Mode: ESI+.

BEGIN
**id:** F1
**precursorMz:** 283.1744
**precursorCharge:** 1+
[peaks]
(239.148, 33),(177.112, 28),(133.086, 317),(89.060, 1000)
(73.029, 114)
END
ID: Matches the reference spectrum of Hexaethylene glycol. Formula C12H26O7, ion [M+H]+, structure OCCOCCOCCOCCOCCOCCO. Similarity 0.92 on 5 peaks. RT 6.5 min.
Annotated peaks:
  89.060 C4H9O2+
  133.086 C6H13O3+
  177.112 C8H17O4+
  239.148 C10H23O6+ (C2H4O lost)

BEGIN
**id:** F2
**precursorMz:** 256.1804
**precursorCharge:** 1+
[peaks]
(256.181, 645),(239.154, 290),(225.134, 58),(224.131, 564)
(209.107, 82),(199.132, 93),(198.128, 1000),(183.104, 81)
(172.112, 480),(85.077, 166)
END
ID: Likely formula C16H21N3 ([M+H]+, ion C16H22N3+). RT 7.4 min.
Annotated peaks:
  85.077 C4H9N2+
  172.112 C12H14N+ (C4H8N2 lost)
  198.128 C14H16N+ (C2H6N2 lost)
  239.154 C16H19N2+ (NH3 lost)
  256.181 C16H22N3+ precursor

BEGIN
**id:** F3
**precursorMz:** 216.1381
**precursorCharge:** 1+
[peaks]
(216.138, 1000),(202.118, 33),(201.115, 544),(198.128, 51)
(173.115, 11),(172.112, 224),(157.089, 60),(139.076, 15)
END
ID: Likely formula C14H17NO ([M+H]+, ion C14H18NO+). RT 7.8 min.
Annotated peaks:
  172.112 C12H14N+ (C2H4O lost)
  198.128 C14H16N+ (H2O lost)
  216.138 C14H18NO+ precursor

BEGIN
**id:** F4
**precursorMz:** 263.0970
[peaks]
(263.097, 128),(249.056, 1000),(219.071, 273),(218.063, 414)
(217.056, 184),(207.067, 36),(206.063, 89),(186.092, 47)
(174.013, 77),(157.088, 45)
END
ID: No annotation. RT 7.9 min.

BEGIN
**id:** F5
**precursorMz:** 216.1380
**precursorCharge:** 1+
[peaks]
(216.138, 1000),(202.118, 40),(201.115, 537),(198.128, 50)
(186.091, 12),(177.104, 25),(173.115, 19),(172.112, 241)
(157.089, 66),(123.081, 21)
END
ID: Likely formula C14H17NO ([M+H]+, ion C14H18NO+). RT 8.1 min.
Annotated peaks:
  172.112 C12H14N+ (C2H4O lost)
  198.128 C14H16N+ (H2O lost)
  216.138 C14H18NO+ precursor

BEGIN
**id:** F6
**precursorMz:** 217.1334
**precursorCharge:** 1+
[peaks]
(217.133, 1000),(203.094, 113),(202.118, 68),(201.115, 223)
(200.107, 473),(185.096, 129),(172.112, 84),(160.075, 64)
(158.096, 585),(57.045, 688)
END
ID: Likely formula C13H16N2O ([M+H]+, ion C13H17N2O+). RT 8.7 min.
Annotated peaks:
  57.045 C2H5N2+
  158.096 C11H12N+ (C2H5NO lost)
  160.075 C10H10NO+ (C3H7N lost)
  172.112 C12H14N+ (CH3NO lost)
  200.107 C13H14NO+ (NH3 lost)
  217.133 C13H17N2O+ precursor

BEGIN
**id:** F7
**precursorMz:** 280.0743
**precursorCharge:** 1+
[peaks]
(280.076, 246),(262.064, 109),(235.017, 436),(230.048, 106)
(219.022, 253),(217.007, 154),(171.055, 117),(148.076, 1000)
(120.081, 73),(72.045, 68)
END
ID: Likely formula C12H13N3O3S ([M+H]+, ion C12H14N3O3S+). RT 8.7 min.
Annotated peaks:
  72.045 C3H6NO+
  120.081 C8H10N+
  148.076 C9H10NO+
  171.055 C10H7N2O+
  219.022 C10H7N2O2S+ (C2H7NO lost)
  235.017 C10H7N2O3S+ (C2H7N lost)
  262.064 C12H12N3O2S+ (H2O lost)
  280.076 C12H14N3O3S+ precursor

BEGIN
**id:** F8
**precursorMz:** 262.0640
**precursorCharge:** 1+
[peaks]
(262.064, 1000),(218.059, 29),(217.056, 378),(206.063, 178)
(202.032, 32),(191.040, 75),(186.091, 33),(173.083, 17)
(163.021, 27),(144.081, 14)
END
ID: C12H12N3O2S+ fits the precursor and fragments; [M+H]+ of C12H11N3O2S. Structure not assigned. RT 10.4 min.
Annotated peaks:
  163.021 C9H7OS+ (C3H5N3O lost)
  186.091 C12H12NO+ (N2OS lost)
  202.032 C11H8NOS+ (CH4N2O lost)
  206.063 C11H12NOS+ (CN2O lost)
  262.064 C12H12N3O2S+ precursor

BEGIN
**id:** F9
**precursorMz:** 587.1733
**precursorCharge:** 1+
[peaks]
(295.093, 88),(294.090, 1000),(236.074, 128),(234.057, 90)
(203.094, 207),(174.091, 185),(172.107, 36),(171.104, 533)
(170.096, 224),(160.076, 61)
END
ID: Composition C26H31N6O6S2+; not identified further. Likely class: Naphthalenes. RT 12.6 min.
Annotated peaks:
  160.076 C10H10NO+

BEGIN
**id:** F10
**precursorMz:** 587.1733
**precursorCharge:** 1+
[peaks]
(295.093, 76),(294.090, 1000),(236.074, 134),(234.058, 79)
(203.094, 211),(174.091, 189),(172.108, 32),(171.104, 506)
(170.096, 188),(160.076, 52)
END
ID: Composition C26H31N6O6S2+; not identified further. RT 12.9 min.
Annotated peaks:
  160.076 C10H10NO+

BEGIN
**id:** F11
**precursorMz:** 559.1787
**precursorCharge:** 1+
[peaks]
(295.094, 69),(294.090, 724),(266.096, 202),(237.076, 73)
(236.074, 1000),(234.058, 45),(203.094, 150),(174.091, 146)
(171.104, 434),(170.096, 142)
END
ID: No annotation. RT 13.2 min.

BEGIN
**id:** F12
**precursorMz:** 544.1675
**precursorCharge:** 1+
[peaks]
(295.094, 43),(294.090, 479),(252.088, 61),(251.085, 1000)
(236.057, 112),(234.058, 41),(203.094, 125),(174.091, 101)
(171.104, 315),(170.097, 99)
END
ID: No annotation. RT 13.6 min.

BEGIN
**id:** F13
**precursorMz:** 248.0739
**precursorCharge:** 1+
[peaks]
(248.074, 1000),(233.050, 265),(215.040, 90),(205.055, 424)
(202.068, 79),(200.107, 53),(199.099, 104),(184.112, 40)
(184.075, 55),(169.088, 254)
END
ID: Composition C13H14NO2S+; not identified further. RT 14.1 min.
Annotated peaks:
  184.075 C12H10NO+ (CH4OS lost)
  184.112 C13H14N+ (O2S lost)
  200.107 C13H14NO+ (OS lost)
  202.068 C12H12NS+ (CH2O2 lost)
  248.074 C13H14NO2S+ precursor

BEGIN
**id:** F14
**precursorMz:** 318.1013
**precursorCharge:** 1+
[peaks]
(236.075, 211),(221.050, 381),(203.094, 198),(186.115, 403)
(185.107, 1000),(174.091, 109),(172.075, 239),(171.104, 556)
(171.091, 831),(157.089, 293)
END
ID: Likely formula C14H15N5O2S ([M+H]+, ion C14H16N5O2S+). RT 14.3 min.
Annotated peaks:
  172.075 C11H10NO+
  185.107 C12H13N2+
  203.094 C10H11N4O+
  221.050 C9H9N4OS+ (C5H7NO lost)

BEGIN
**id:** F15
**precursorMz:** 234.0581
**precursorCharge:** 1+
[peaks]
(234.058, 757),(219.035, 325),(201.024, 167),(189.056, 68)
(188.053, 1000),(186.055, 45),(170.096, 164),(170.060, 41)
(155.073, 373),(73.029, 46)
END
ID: Likely formula C12H11NO2S ([M+H]+, ion C12H12NO2S+). RT 14.5 min.
Chance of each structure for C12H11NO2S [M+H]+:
  Chuangxinmycin, CC1c2c[nH]c3cccc(c23)SC1C(=O)O (18%)
  not listed (82%)
Annotated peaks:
  73.029 C3H5O2+
  170.060 C11H8NO+ (CH4OS lost)
  186.055 C11H8NO2+ (CH4S lost)
  188.053 C11H10NS+ (CH2O2 lost)
  234.058 C12H12NO2S+ precursor

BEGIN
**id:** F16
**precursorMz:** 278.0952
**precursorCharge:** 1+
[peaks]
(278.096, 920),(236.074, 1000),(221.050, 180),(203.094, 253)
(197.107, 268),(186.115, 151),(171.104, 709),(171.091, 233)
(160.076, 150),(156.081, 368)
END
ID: Likely formula C13H15N3O2S ([M+H]+, ion C13H16N3O2S+). Likely class: Naphthalenes. RT 15.2 min.
Annotated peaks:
  156.081 C11H10N+
  160.076 C10H10NO+
  197.107 C13H13N2+ (H3NO2S lost)
  278.096 C13H16N3O2S+ precursor

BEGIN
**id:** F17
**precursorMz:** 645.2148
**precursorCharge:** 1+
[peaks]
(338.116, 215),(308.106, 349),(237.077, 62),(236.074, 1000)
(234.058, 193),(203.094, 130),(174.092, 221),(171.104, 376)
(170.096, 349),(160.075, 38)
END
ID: No annotation. RT 16.0 min.

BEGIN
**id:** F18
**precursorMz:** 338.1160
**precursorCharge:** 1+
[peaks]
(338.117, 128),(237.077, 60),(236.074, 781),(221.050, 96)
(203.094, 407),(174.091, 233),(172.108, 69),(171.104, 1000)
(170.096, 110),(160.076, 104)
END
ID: Likely formula C15H19N3O4S ([M+H]+, ion C15H20N3O4S+). RT 16.1 min.
Chance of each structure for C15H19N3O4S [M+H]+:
  DansylAla, CN(C)c1cccc2c(S(=O)(=O)NCC(N)C(=O)O)cccc12 (15%)
  CCOC(=O)NNS(=O)(=O)c1cccc2c(N(C)C)cccc12 (in silico) (13%)
  CC(NNS(=O)(=O)c1cccc2c(N(C)C)cccc12)C(=O)O (3%)
  not listed (69%)
Annotated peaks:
  160.076 C10H10NO+
  338.117 C15H20N3O4S+ precursor

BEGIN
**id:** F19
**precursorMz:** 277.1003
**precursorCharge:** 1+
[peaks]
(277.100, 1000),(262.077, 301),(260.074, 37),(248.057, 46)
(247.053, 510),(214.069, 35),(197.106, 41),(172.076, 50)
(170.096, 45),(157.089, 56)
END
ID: Likely formula C14H16N2O2S ([M+H]+, ion C14H17N2O2S+). RT 17.1 min.
Annotated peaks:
  172.076 C11H10NO+
  214.069 C13H12NS+ (CH5NO2 lost)
  247.053 C12H11N2O2S+ (C2H6 lost)
  260.074 C14H14NO2S+ (NH3 lost)
  277.100 C14H17N2O2S+ precursor

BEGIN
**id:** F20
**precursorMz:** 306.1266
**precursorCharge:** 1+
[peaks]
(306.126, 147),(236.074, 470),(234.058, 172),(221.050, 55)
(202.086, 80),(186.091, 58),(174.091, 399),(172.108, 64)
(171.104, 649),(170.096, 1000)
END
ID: Likely formula C15H19N3O2S ([M+H]+, ion C15H20N3O2S+). Likely class: Naphthalenes. RT 17.4 min.
Annotated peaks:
  186.091 C12H12NO+
  202.086 C12H12NO2+
  234.058 C12H12NO2S+ (C3H8N2 lost)
  306.126 C15H20N3O2S+ precursor

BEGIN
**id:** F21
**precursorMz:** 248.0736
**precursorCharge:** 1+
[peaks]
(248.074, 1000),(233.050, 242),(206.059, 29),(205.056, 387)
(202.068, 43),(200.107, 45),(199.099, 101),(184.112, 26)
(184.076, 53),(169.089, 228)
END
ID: Composition C13H14NO2S+; not identified further. RT 17.9 min.
Annotated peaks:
  184.076 C12H10NO+ (CH4OS lost)
  184.112 C13H14N+ (O2S lost)
  200.107 C13H14NO+ (OS lost)
  202.068 C12H12NS+ (CH2O2 lost)
  248.074 C13H14NO2S+ precursor

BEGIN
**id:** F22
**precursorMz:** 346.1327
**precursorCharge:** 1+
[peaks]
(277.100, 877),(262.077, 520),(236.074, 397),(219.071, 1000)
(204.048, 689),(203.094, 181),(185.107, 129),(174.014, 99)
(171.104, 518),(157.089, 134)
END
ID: Likely formula C16H19N5O2S ([M+H]+, ion C16H20N5O2S+). RT 17.9 min.
Annotated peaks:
  185.107 C12H13N2+
  203.094 C10H11N4O+
  204.048 C11H10NOS+
  219.071 C10H11N4S+
  262.077 C11H12N5OS+ (C5H8O lost)
  277.100 C14H17N2O2S+ (C2H3N3 lost)

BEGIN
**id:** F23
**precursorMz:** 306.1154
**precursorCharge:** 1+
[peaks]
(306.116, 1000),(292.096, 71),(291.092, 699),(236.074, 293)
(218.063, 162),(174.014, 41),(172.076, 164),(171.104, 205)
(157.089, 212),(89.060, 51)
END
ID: Likely formula C16H19NO3S ([M+H]+, ion C16H20NO3S+). RT 18.4 min.
Chance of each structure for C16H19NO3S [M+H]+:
  CC(=O)CCS(=O)(=O)c1cccc2c(N(C)C)cccc12 (in silico) (22%)
  not listed (78%)
Annotated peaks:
  172.076 C11H10NO+
  218.063 C12H12NOS+ (C4H8O2 lost)
  306.116 C16H20NO3S+ precursor

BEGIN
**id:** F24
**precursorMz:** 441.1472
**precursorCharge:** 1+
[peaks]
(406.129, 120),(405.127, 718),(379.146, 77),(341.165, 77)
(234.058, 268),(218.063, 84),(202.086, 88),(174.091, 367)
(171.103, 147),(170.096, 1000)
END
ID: Likely formula C23H24N2O5S ([M+H]+, ion C23H25N2O5S+). RT 18.6 min.
Annotated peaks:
  202.086 C12H12NO2+
  341.165 C23H21N2O+ (H4O4S lost)
  405.127 C23H21N2O3S+ (2 H2O lost)

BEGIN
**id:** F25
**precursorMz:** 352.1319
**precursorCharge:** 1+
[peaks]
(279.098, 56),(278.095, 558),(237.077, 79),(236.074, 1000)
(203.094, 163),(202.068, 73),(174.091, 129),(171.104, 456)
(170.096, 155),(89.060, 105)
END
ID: Likely formula C16H21N3O4S ([M+H]+, ion C16H22N3O4S+). Likely class: Naphthalenes. RT 18.7 min.
Annotated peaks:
  202.068 C12H12NS+
  278.095 C13H16N3O2S+ (C3H6O2 lost)

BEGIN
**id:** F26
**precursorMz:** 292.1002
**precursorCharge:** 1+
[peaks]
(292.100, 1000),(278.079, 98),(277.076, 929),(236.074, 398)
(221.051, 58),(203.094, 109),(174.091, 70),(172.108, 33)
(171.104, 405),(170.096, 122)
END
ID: Likely formula C15H17NO3S ([M+H]+, ion C15H18NO3S+). Likely class: Naphthalenes. RT 18.9 min.

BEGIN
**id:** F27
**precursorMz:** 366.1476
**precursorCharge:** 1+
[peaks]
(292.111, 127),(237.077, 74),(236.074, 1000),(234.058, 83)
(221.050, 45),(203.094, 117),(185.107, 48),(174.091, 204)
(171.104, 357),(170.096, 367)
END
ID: Likely formula C17H23N3O4S ([M+H]+, ion C17H24N3O4S+). Likely class: Naphthalenes. RT 19.1 min.
Annotated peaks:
  185.107 C12H13N2+
  234.058 C12H12NO2S+
  292.111 C14H18N3O2S+ (C3H6O2 lost)

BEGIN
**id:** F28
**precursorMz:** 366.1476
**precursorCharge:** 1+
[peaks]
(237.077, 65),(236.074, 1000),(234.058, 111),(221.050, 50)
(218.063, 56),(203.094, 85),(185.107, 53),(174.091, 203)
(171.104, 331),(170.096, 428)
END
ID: Likely formula C17H23N3O4S ([M+H]+, ion C17H24N3O4S+). RT 19.8 min.
Annotated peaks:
  185.107 C12H13N2+
  218.063 C12H12NOS+
  234.058 C12H12NO2S+

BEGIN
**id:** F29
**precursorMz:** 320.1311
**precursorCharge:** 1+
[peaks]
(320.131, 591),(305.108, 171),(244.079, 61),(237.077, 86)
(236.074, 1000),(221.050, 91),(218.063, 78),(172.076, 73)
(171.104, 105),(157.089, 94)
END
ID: Likely formula C17H21NO3S ([M+H]+, ion C17H22NO3S+). RT 20.4 min.
Chance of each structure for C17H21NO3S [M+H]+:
  CC(=O)CC(C)S(=O)(=O)c1cccc2c(N(C)C)cccc12 (in silico) (11%)
  not listed (89%)
Annotated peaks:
  172.076 C11H10NO+
  218.063 C12H12NOS+
  244.079 C14H14NOS+ (C3H8O2 lost)
  320.131 C17H22NO3S+ precursor

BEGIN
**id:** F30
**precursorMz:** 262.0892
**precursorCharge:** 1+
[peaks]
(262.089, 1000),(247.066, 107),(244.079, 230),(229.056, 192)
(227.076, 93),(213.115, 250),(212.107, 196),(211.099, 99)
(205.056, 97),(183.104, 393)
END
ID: Likely formula C14H15NO2S ([M+H]+, ion C14H16NO2S+). RT 20.5 min.
Annotated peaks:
  212.107 C14H14NO+ (H2OS lost)
  244.079 C14H14NOS+ (H2O lost)
  262.089 C14H16NO2S+ precursor

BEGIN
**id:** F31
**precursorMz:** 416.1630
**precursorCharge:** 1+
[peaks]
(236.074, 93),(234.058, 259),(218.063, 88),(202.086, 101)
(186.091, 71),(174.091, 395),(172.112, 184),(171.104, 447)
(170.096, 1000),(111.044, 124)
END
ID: Likely formula C21H25N3O4S ([M+H]+, ion C21H26N3O4S+). RT 20.6 min.
Annotated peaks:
  111.044 C6H7O2+
  172.112 C12H14N+
  186.091 C12H12NO+
  202.086 C12H12NO2+
  218.063 C12H12NOS+

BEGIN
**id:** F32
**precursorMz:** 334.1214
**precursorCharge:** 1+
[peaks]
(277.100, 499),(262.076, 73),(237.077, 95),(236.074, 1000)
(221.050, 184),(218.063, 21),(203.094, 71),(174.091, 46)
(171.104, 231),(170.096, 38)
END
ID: Likely formula C16H19N3O3S ([M+H]+, ion C16H20N3O3S+). RT 21.1 min.
Annotated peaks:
  277.100 C14H17N2O2S+ (C2H3NO lost)

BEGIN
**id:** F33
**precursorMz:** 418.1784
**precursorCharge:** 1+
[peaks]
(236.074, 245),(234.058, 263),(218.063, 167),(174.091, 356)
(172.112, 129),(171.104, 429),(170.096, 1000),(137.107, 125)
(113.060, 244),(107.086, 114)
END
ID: Likely formula C21H27N3O4S ([M+H]+, ion C21H28N3O4S+). RT 21.2 min.
Annotated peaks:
  107.086 C8H11+
  113.060 C6H9O2+
  137.107 C8H13N2+
  172.112 C12H14N+
  234.058 C12H12NO2S+

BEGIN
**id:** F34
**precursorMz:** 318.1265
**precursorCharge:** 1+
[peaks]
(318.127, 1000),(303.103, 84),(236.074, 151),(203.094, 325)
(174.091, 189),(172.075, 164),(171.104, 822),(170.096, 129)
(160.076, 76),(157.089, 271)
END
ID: Likely formula C16H19N3O2S ([M+H]+, ion C16H20N3O2S+). RT 21.5 min.
Annotated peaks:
  160.076 C10H10NO+
  172.075 C11H10NO+
  318.127 C16H20N3O2S+ precursor

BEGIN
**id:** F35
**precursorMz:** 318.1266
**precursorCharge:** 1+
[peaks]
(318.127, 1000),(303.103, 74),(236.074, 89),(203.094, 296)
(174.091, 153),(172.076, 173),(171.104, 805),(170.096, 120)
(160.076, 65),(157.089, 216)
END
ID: Likely formula C16H19N3O2S ([M+H]+, ion C16H20N3O2S+). RT 21.9 min.
Annotated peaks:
  160.076 C10H10NO+
  172.076 C11H10NO+
  318.127 C16H20N3O2S+ precursor

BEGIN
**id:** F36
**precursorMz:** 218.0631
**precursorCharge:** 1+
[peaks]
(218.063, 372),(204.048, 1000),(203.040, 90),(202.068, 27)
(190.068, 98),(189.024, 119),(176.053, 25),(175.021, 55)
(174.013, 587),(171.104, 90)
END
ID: Best ion formula, uncertain: C12H12NOS+. RT 22.6 min.
Annotated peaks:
  175.021 C10H7OS+ (C2H5N lost)
  190.068 C11H12NS+ (CO lost)
  204.048 C11H10NOS+ (CH2 lost)
  218.063 C12H12NOS+ precursor

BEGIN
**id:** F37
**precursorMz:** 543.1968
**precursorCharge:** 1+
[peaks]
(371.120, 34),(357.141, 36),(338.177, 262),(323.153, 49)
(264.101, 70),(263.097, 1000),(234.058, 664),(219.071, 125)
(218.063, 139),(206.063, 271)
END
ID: Not annotated. RT 22.8 min.

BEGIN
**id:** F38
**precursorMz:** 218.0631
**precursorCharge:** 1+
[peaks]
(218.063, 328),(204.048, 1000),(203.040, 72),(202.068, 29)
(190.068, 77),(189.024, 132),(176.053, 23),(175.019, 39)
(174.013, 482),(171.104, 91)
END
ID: Best ion formula, uncertain: C12H12NOS+. RT 22.9 min.
Annotated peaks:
  190.068 C11H12NS+ (CO lost)
  204.048 C11H10NOS+ (CH2 lost)
  218.063 C12H12NOS+ precursor

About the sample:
Source given for the study: environmental samples
Study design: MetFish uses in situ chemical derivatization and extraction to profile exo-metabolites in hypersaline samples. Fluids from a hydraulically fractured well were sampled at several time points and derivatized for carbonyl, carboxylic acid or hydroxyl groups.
Method: carbonyl derivatization
Project: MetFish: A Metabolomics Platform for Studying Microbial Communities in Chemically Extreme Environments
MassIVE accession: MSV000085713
